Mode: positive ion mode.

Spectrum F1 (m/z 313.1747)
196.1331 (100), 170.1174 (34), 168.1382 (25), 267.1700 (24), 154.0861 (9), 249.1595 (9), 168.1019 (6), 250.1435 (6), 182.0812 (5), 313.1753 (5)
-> Likely formula C15H24N2O5 ([M+H]+, ion C15H25N2O5+). Class: Carboxylic acids and derivatives. Eluted at 4.6 min.
Peaks: 313.1753 = C15H25N2O5+ precursor; 267.1700 = C14H23N2O3+ loss of CH2O2; 250.1435 = C14H20NO3+ loss of CH5NO2; 249.1595 = C14H21N2O2+ loss of CH2O2 + H2O; 196.1331 = C11H18NO2+; 182.0812 = C9H12NO3+; 170.1174 = C9H16NO2+; 168.1382 = C10H18NO+; 168.1019 = C9H14NO2+; 154.0861 = C8H12NO2+

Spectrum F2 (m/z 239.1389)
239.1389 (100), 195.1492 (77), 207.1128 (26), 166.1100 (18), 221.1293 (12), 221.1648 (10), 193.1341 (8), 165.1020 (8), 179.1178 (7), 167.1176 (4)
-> Ion formula C12H19N2O3+; adduct and structure open. Eluted at 4.6 min.
Peaks: 239.1389 = C12H19N2O3+ precursor; 221.1293 = C12H17N2O2+ loss of H2O; 207.1128 = C11H15N2O2+ loss of CH4O; 195.1492 = C11H19N2O+ loss of CO2; 193.1341 = C11H17N2O+ loss of CH2O2; 179.1178 = C10H15N2O+ loss of C2H4O2; 167.1176 = C9H15N2O+ loss of C3H4O2; 166.1100 = C9H14N2O+•; 165.1020 = C9H13N2O+ loss of C3H6O2

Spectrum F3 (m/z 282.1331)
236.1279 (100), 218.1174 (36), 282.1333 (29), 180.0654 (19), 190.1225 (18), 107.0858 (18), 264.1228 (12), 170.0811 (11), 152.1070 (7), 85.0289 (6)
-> Ion formula C14H20NO5+; adduct and structure open. Eluted at 4.6 min.
Peaks: 282.1333 = C14H20NO5+ precursor; 264.1228 = C14H18NO4+ loss of H2O; 236.1279 = C13H18NO3+ loss of CH2O2; 218.1174 = C13H16NO2+ loss of CH2O2 + H2O; 190.1225 = C12H16NO+ loss of C2H4O4; 180.0654 = C9H10NO3+; 170.0811 = C8H12NO3+; 152.1070 = C9H14NO+; 107.0858 = C8H11+; 85.0289 = C4H5O2+

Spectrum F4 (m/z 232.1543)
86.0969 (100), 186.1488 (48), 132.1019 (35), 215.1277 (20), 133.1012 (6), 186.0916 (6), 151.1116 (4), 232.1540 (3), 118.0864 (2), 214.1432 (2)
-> Ion formula C11H22NO4+; adduct and structure open. Eluted at 4.6 min.
Peaks: 232.1540 = C11H22NO4+ precursor; 215.1277 = C11H19O4+ loss of NH3; 186.1488 = C10H20NO2+ loss of CH2O2; 133.1012 = C10H13+ loss of CH9NO4; 132.1019 = C6H14NO2+; 86.0969 = C5H12N+

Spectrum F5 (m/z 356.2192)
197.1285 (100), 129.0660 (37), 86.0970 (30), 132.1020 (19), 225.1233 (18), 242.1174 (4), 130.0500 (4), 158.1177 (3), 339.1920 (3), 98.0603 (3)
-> Ion formula C17H30N3O5+; adduct and structure open. Eluted at 4.6 min.
Peaks: 242.1174 = C15H16NO2+; 225.1233 = C11H17N2O3+; 197.1285 = C10H17N2O2+; 132.1020 = C6H14NO2+; 129.0660 = C5H9N2O2+; 86.0970 = C5H12N+

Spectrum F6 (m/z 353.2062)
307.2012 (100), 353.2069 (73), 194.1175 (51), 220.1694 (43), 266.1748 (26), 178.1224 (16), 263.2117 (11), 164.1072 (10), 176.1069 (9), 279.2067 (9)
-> Likely formula C18H28N2O5 ([M+H]+, ion C18H29N2O5+). Class: Carboxylic acids and derivatives. Eluted at 4.6 min.
Peaks: 353.2069 = C18H29N2O5+ precursor; 307.2012 = C17H27N2O3+ loss of CH2O2; 279.2067 = C16H27N2O2+ loss of C2H2O3; 266.1748 = C15H24NO3+ loss of C3H5NO2; 263.2117 = C16H27N2O+ loss of C2H2O4; 220.1694 = C14H22NO+; 194.1175 = C11H16NO2+; 178.1224 = C11H16NO+; 176.1069 = C11H14NO+; 164.1072 = C10H14NO+

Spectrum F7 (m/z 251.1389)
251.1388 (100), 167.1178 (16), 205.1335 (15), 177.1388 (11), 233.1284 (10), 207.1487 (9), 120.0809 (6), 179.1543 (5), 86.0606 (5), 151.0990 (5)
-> Likely formula C13H18N2O3 ([M+H]+, ion C13H19N2O3+). Eluted at 4.6 min.
Peaks: 251.1388 = C13H19N2O3+ precursor; 233.1284 = C13H17N2O2+ loss of H2O; 207.1487 = C12H19N2O+ loss of CO2; 205.1335 = C12H17N2O+ loss of CH2O2; 179.1543 = C11H19N2+ loss of C2O3; 177.1388 = C11H17N2+ loss of C2H2O3; 167.1178 = C9H15N2O+ loss of C4H4O2; 151.0990 = C9H13NO+•; 120.0809 = C8H10N+; 86.0606 = C4H8NO+

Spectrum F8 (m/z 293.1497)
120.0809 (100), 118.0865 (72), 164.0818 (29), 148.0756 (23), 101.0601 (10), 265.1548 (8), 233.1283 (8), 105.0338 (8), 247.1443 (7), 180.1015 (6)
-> Likely formula C15H20N2O4 ([M+H]+, ion C15H21N2O4+). Class: Carboxylic acids and derivatives. Eluted at 4.6 min.
Peaks: 265.1548 = C14H21N2O3+ loss of CO; 247.1443 = C14H19N2O2+ loss of CH2O2; 233.1283 = C13H17N2O2+ loss of C2H4O2; 180.1015 = C10H14NO2+; 148.0756 = C9H10NO+; 120.0809 = C8H10N+; 118.0865 = C5H12NO2+; 105.0338 = C7H5O+; 101.0601 = C5H9O2+

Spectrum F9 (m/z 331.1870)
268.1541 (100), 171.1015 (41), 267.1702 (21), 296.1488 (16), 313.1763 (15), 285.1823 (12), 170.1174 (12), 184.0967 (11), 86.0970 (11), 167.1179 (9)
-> Likely formula C15H26N2O6 ([M+H]+, ion C15H27N2O6+). Class: Carboxylic acids and derivatives. Eluted at 4.6 min.
Peaks: 313.1763 = C15H25N2O5+ loss of H2O; 296.1488 = C15H22NO5+ loss of H2O + NH3; 285.1823 = C14H25N2O4+ loss of CH2O2; 268.1541 = C14H22NO4+ loss of CH5NO2; 267.1702 = C14H23N2O3+ loss of CH2O2 + H2O; 184.0967 = C9H14NO3+; 171.1015 = C9H15O3+; 170.1174 = C9H16NO2+; 167.1179 = C9H15N2O+; 86.0970 = C5H12N+

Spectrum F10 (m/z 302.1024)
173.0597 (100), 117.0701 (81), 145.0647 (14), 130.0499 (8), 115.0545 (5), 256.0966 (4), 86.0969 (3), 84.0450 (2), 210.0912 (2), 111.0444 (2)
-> Ion formula C16H16NO5+; adduct and structure open. Eluted at 4.7 min.
Peaks: 256.0966 = C15H14NO3+ loss of CH2O2; 173.0597 = C11H9O2+; 145.0647 = C10H9O+; 130.0499 = C5H8NO3+; 117.0701 = C9H9+; 115.0545 = C9H7+

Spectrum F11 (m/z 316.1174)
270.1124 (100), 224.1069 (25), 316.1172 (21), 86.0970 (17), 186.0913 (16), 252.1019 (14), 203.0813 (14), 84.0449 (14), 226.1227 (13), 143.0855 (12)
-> Likely formula C17H17NO5 ([M+H]+, ion C17H18NO5+). Class: Carboxylic acids and derivatives. Eluted at 4.7 min.
Peaks: 316.1172 = C17H18NO5+ precursor; 270.1124 = C16H16NO3+ loss of CH2O2; 252.1019 = C16H14NO2+ loss of CH2O2 + H2O; 226.1227 = C15H16NO+ loss of C2H2O4; 224.1069 = C15H14NO+ loss of C2H4O4; 186.0913 = C12H12NO+; 143.0855 = C11H11+; 86.0970 = C5H12N+; 84.0449 = C4H6NO+

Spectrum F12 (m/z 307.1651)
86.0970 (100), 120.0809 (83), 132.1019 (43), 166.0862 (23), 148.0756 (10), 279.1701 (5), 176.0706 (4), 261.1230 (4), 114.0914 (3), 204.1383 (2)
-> Ion formula C16H23N2O4+; adduct and structure open. Class: Carboxylic acids and derivatives. Eluted at 4.8 min.
Peaks: 279.1701 = C15H23N2O3+ loss of CO; 166.0862 = C9H12NO2+; 148.0756 = C9H10NO+; 132.1019 = C6H14NO2+; 120.0809 = C8H10N+; 86.0970 = C5H12N+

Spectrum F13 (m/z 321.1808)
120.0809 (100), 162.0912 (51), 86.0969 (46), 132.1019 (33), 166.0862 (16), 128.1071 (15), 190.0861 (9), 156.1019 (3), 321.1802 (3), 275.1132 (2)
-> Likely formula C17H24N2O4 ([M+H]+, ion C17H25N2O4+). Eluted at 4.8 min.
Peaks: 321.1802 = C17H25N2O4+ precursor; 190.0861 = C11H12NO2+; 166.0862 = C9H12NO2+; 162.0912 = C10H12NO+; 132.1019 = C6H14NO2+; 128.1071 = C7H14NO+; 120.0809 = C8H10N+; 86.0969 = C5H12N+
Structure candidates for C17H24N2O4 [M+H]+, most likely first: CC(=O)NC(Cc1ccccc1)C(=O)NC(CC(C)C)C(=O)O, p=0.45; CC(=O)NC(CC(C)C)C(=O)NC(Cc1ccccc1)C(=O)O, p=0.09; not listed, p=0.46

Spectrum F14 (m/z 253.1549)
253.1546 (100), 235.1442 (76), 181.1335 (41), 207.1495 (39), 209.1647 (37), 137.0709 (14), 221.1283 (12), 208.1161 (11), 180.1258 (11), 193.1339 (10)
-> Tentative composition C13H21N2O3+. This ion alone may not settle the call. Eluted at 4.8 min.
Peaks: 253.1546 = C13H21N2O3+ precursor; 235.1442 = C13H19N2O2+ loss of H2O; 221.1283 = C12H17N2O2+ loss of CH4O; 209.1647 = C12H21N2O+ loss of CO2; 207.1495 = C12H19N2O+ loss of CH2O2; 193.1339 = C11H17N2O+ loss of C2H4O2; 181.1335 = C10H17N2O+ loss of C3H4O2; 180.1258 = C10H16N2O+•; 137.0709 = C7H9N2O+

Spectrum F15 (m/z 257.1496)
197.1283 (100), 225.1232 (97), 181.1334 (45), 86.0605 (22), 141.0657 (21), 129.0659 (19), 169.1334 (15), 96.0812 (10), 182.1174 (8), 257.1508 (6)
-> Ion formula C12H21N2O4+; adduct and structure open. Eluted at 4.8 min.
Peaks: 257.1508 = C12H21N2O4+ precursor; 225.1232 = C11H17N2O3+ loss of CH4O; 197.1283 = C10H17N2O2+ loss of C2H4O2; 182.1174 = C10H16NO2+ loss of C2H5NO2; 181.1334 = C10H17N2O+ loss of C2H4O3; 169.1334 = C9H17N2O+ loss of C3H4O3; 141.0657 = C6H9N2O2+; 129.0659 = C5H9N2O2+; 96.0812 = C6H10N+; 86.0605 = C4H8NO+

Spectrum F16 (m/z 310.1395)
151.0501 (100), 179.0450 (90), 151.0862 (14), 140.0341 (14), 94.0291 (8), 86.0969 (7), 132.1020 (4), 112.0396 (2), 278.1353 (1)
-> Likely formula C14H19N3O5 ([M+H]+, ion C14H20N3O5+). Eluted at 4.8 min.
Peaks: 179.0450 = C8H7N2O3+; 151.0862 = C8H11N2O+; 151.0501 = C7H7N2O2+; 140.0341 = C6H6NO3+; 94.0291 = C5H4NO+; 86.0969 = C5H12N+
Structure candidates for C14H19N3O5 [M+H]+, most likely first: CC(C)CC(NC(=O)CNC(=O)c1ncccc1O)C(=O)O (in silico), p=0.17; CC(C)CC(NC(=O)CNC(=O)c1cccc(=O)[nH]1)C(=O)O (in silico), p=0.03; not listed, p=0.80

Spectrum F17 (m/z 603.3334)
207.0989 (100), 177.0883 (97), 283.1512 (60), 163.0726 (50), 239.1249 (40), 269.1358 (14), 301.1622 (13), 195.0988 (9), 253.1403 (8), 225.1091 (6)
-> No annotation. Eluted at 4.8 min.

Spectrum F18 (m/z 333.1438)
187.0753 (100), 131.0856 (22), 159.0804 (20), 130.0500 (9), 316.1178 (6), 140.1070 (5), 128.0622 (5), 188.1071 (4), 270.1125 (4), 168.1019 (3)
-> Ion formula C17H21N2O5+; adduct and structure open. Class: Carboxylic acids and derivatives. Eluted at 4.8 min.
Peaks: 316.1178 = C17H18NO5+ loss of NH3; 270.1125 = C16H16NO3+ loss of CH5NO2; 188.1071 = C12H14NO+; 187.0753 = C12H11O2+; 159.0804 = C11H11O+; 140.1070 = C8H14NO+; 131.0856 = C10H11+; 130.0500 = C5H8NO3+

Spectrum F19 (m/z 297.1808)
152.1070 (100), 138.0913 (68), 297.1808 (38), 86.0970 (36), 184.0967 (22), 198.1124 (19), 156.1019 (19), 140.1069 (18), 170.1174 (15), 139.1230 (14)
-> Ion formula C15H25N2O4+; adduct and structure open. Eluted at 4.8 min.
Peaks: 297.1808 = C15H25N2O4+ precursor; 198.1124 = C10H16NO3+ loss of C5H9NO; 184.0967 = C9H14NO3+; 170.1174 = C9H16NO2+; 156.1019 = C8H14NO2+; 152.1070 = C9H14NO+; 140.1069 = C8H14NO+; 139.1230 = C8H15N2+; 138.0913 = C8H12NO+; 86.0970 = C5H12N+

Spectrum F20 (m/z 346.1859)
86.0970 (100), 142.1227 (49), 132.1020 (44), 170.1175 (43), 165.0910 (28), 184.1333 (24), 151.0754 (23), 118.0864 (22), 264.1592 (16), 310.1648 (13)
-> Likely formula C16H27NO7 ([M+H]+, ion C16H28NO7+). Class: Carboxylic acids and derivatives. Eluted at 4.8 min.
Peaks: 310.1648 = C16H24NO5+ loss of 2 H2O; 264.1592 = C15H22NO3+ loss of CH6O4; 184.1333 = C10H18NO2+; 170.1175 = C9H16NO2+; 165.0910 = C10H13O2+; 151.0754 = C9H11O2+; 142.1227 = C8H16NO+; 132.1020 = C6H14NO2+; 118.0864 = C5H12NO2+; 86.0970 = C5H12N+

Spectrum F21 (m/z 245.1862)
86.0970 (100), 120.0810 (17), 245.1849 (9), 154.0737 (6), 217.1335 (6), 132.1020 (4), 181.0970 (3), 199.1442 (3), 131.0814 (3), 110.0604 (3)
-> Likely formula C12H24N2O3 ([M+H]+, ion C12H25N2O3+). Class: Carboxylic acids and derivatives. Eluted at 4.9 min.
Peaks: 245.1849 = C12H25N2O3+ precursor; 132.1020 = C6H14NO2+; 120.0810 = C8H10N+; 86.0970 = C5H12N+
Structure candidates for C12H24N2O3 [M+H]+, most likely first: Leucylleucine, CC(C)CC(N)C(=O)NC(CC(C)C)C(=O)O, p=0.30; H-Leu-Ile-OH, CCC(C)C(NC(=O)C(N)CC(C)C)C(=O)O, p=0.05; Isoleucylisoleucine, CCC(C)C(N)C(=O)NC(C(=O)O)C(C)CC, p=0.03; H-Ile-Leu-OH, CCC(C)C(N)C(=O)NC(CC(C)C)C(=O)O, p=0.03; not listed, p=0.59

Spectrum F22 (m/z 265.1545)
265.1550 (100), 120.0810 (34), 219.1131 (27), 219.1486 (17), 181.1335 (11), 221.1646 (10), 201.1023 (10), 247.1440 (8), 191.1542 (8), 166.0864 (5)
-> Ion formula C14H21N2O3+; adduct and structure open. Eluted at 4.9 min.
Peaks: 265.1550 = C14H21N2O3+ precursor; 247.1440 = C14H19N2O2+ loss of H2O; 221.1646 = C13H21N2O+ loss of CO2; 219.1486 = C13H19N2O+ loss of CH2O2; 219.1131 = C12H15N2O2+ loss of C2H6O; 201.1023 = C12H13N2O+ loss of C2H8O2; 191.1542 = C12H19N2+ loss of C2H2O3; 181.1335 = C10H17N2O+ loss of C4H4O2; 166.0864 = C9H12NO2+ loss of C5H9NO; 120.0810 = C8H10N+

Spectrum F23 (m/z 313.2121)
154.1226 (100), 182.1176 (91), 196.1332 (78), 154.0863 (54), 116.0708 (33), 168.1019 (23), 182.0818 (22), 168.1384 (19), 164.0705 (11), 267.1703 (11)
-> Likely formula C16H28N2O4 ([M+H]+, ion C16H29N2O4+). Eluted at 4.9 min.
Peaks: 267.1703 = C14H23N2O3+ loss of C2H6O; 196.1332 = C11H18NO2+; 182.1176 = C10H16NO2+; 182.0818 = C9H12NO3+; 168.1384 = C10H18NO+; 168.1019 = C9H14NO2+; 164.0705 = C9H10NO2+; 154.1226 = C9H16NO+; 154.0863 = C8H12NO2+; 116.0708 = C5H10NO2+

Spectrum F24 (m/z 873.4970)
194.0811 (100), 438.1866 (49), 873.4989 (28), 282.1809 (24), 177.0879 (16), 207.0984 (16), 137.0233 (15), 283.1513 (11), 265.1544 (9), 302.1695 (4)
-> No confident match or formula. Eluted at 5.0 min.

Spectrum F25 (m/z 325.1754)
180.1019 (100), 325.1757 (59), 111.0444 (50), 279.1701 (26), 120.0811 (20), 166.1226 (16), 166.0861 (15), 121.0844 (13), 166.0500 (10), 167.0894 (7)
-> Ion formula C16H25N2O5+; adduct and structure open. Class: Carboxylic acids and derivatives. Eluted at 5.0 min.
Peaks: 325.1757 = C16H25N2O5+ precursor; 279.1701 = C15H23N2O3+ loss of CH2O2; 180.1019 = C10H14NO2+; 166.1226 = C10H16NO+; 166.0861 = C9H12NO2+; 166.0500 = C8H8NO3+; 120.0811 = C8H10N+; 111.0444 = C6H7O2+

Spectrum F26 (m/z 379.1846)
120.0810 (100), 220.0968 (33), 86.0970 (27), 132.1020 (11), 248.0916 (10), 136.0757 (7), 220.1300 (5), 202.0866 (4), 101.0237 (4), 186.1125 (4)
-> Likely formula C19H26N2O6 ([M+H]+, ion C19H27N2O6+). Eluted at 5.0 min.
Peaks: 248.0916 = C13H14NO4+; 220.0968 = C12H14NO3+; 202.0866 = C12H12NO2+; 136.0757 = C8H10NO+; 132.1020 = C6H14NO2+; 120.0810 = C8H10N+; 101.0237 = C4H5O3+; 86.0970 = C5H12N+

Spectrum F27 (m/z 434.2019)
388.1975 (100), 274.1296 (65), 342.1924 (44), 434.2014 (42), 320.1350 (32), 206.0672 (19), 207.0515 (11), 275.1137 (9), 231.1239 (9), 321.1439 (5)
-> Unknown. Eluted at 5.0 min.

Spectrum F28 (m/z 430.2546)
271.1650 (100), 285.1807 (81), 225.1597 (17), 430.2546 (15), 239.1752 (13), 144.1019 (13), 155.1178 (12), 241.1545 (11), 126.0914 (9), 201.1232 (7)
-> Likely formula C20H35N3O7 ([M+H]+, ion C20H36N3O7+). Class: Carboxylic acids and derivatives. Eluted at 5.0 min.
Peaks: 430.2546 = C20H36N3O7+ precursor; 285.1807 = C14H25N2O4+; 271.1650 = C13H23N2O4+; 241.1545 = C12H21N2O3+; 239.1752 = C13H23N2O2+; 225.1597 = C12H21N2O2+; 201.1232 = C9H17N2O3+; 155.1178 = C8H15N2O+; 144.1019 = C7H14NO2+; 126.0914 = C7H12NO+

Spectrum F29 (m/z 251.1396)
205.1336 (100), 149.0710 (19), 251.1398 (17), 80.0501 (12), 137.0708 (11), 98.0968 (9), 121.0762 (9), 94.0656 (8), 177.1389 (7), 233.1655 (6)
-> Tentative composition C13H19N2O3+. Eluted at 5.0 min.
Peaks: 251.1398 = C13H19N2O3+ precursor; 205.1336 = C12H17N2O+ loss of CH2O2; 177.1389 = C11H17N2+ loss of C2H2O3; 149.0710 = C8H9N2O+; 137.0708 = C7H9N2O+; 121.0762 = C7H9N2+; 98.0968 = C6H12N+; 94.0656 = C6H8N+; 80.0501 = C5H6N+

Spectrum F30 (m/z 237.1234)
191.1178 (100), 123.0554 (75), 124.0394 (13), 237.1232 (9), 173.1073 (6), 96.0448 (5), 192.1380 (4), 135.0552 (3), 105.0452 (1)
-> Ion formula C12H17N2O3+; adduct and structure open. Eluted at 5.0 min.
Peaks: 237.1232 = C12H17N2O3+ precursor; 191.1178 = C11H15N2O+ loss of CH2O2; 173.1073 = C11H13N2+ loss of CH2O2 + H2O; 124.0394 = C6H6NO2+; 123.0554 = C6H7N2O+; 96.0448 = C5H6NO+

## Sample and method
Species: Alteromonas
Instrument: Q Exactive
Sample metadata: extract: PPL SPE, acidified to pH 2; genotype: wild type; medium: iron-free medium; method: native ESI with post-column iron addition
Project: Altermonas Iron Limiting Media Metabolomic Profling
